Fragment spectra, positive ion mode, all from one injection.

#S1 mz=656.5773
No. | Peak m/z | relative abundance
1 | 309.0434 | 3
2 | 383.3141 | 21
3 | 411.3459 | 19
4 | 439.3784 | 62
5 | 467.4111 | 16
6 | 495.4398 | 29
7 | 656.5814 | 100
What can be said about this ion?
Best ion formula, uncertain: C39H78NO6+. Eluted at 8.7 min.
Peak assignments: 383.3141: C23H43O4+; 411.3459: C25H47O4+; 439.3784: C27H51O4+; 467.4111: C29H55O4+; 495.4398: C31H59O4+; 656.5814: C39H78NO6+ precursor

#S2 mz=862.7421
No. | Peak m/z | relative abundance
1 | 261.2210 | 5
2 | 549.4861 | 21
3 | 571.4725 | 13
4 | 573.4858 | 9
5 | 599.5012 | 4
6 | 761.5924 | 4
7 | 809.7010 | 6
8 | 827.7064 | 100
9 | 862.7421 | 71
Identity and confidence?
Ion C53H100NO7+, likely [M+NH4]+ of C53H96O7; structure open. Estimated probability 0.92. Eluted at 9.0 min.
Peak assignments: 261.2210: C18H29O+; 549.4861: C35H65O4+; 573.4858: C37H65O4+; 809.7010: C53H93O5+ loss of 2 H2O + NH3; 827.7064: C53H95O6+ loss of H2O + NH3; 862.7421: C53H100NO7+ precursor

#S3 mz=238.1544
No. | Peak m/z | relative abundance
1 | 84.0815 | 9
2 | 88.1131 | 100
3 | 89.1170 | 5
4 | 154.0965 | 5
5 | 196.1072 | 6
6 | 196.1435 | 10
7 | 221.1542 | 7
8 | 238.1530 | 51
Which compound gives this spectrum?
The ion is C12H20N3O2+. Another ion of the same compound would help confirm this. Estimated probability 0.91. Eluted at 17.9 min.
Peak assignments: 84.0815: C5H10N+; 88.1131: C5H14N+; 154.0965: C7H12N3O+ loss of C5H8O; 196.1072: C9H14N3O2+ loss of C3H6; 196.1435: C10H18N3O+ loss of C2H2O; 238.1530: C12H20N3O2+ precursor

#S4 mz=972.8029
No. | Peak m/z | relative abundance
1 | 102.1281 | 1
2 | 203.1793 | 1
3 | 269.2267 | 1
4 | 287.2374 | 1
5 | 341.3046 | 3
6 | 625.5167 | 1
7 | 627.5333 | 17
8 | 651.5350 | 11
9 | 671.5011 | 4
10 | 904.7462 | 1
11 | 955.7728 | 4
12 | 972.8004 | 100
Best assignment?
[M+NH4]+ of TG 60:10, C63H102O6 (rule-based lipid annotation). Only the total of carbons and double bonds is known. Eluted at 10.3 min.
Peak assignments: 102.1281: C6H16N+; 203.1793: C15H23+; 269.2267: C20H29+; 287.2374: C20H31O+; 341.3046: C21H41O3+; 625.5167: C41H69O4+; 627.5333: C41H71O4+; 651.5350: C43H71O4+; 671.5011: C45H67O4+; 955.7728: C63H103O6+ loss of NH3; 972.8004: C63H106NO6+ precursor

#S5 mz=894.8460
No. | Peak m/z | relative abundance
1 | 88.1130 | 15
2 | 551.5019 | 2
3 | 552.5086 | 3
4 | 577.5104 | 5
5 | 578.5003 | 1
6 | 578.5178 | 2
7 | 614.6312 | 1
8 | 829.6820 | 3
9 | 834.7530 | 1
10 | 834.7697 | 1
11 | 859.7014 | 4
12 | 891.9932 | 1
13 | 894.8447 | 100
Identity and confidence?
The ion is C56H112NO6+. Likely class: Glycerolipids. Estimated probability 0.97. Eluted at 10.5 min.
Peak assignments: 551.5019: C35H67O4+; 894.8447: C56H112NO6+ precursor

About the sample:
Sample origin: Homo sapiens
Method: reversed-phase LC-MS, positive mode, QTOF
Material: plasma
Clinical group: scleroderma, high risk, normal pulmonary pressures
Treatment: rest
Dataset: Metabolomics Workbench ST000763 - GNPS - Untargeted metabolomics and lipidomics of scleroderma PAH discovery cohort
